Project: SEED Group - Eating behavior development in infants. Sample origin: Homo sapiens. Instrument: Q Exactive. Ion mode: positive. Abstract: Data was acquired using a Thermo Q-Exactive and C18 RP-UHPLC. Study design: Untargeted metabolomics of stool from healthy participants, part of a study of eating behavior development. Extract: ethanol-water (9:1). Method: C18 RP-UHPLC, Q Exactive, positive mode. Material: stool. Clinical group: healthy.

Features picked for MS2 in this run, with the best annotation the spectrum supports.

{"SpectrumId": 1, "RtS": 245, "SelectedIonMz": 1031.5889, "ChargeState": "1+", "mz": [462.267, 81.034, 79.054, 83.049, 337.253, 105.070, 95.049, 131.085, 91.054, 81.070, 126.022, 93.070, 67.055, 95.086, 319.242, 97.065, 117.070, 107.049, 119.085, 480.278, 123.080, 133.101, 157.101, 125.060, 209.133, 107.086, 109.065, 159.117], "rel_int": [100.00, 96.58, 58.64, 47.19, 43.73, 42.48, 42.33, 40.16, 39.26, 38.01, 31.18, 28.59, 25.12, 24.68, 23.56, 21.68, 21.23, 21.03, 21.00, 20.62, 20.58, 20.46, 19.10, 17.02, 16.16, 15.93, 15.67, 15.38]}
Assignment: Fragment formulas: 462.267 C26H40NO4S+, 105.070 C8H9+, 95.049 C6H7O+, 83.049 C5H7O+, 81.034 C5H5O+, 79.054 C6H7+. The ion is C52H91N2O14S2+. (p = 0.98).
Candidates for C26H45NO7S [2M+H]+, with the chance of each: Taurocholic acid, CC(CCC(=O)NCCS(=O)(=O)O)C1CCC2C3C(O)CC4CC(O)CCC4(C)C3CC(O)C12C: 0.19 | CC(CCC(=O)NCCS(=O)(=O)O)C1CCC2C3(O)CCC4CC(O)CCC4(C)C3CC(O)C12C: 0.05 | none of these: 0.76

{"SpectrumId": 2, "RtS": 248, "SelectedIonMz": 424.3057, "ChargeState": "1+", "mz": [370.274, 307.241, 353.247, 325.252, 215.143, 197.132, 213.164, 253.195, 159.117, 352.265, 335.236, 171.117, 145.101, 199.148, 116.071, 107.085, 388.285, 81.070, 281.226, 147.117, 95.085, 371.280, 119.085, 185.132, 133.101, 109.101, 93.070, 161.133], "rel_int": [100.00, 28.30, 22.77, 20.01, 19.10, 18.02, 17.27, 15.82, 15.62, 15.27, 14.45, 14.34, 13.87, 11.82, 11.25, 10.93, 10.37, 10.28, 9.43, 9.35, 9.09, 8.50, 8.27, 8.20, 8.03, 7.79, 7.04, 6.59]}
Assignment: The ion is C24H42NO5+. Class: Steroids and steroid derivatives. (p = 0.99)

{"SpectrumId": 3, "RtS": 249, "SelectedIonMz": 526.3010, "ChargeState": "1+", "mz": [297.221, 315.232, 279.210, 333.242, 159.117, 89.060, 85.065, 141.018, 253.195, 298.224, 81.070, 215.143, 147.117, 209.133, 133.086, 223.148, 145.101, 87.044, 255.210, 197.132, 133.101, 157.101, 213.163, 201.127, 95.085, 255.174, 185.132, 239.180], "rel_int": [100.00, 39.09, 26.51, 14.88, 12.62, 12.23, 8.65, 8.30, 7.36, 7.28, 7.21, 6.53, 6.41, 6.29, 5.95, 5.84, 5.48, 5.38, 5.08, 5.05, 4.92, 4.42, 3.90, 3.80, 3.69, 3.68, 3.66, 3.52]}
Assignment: C27H44NO9+; most likely C27H40O9 as [M+NH4]+. No structure assigned. Class: Steroids and steroid derivatives. (p = 0.98)
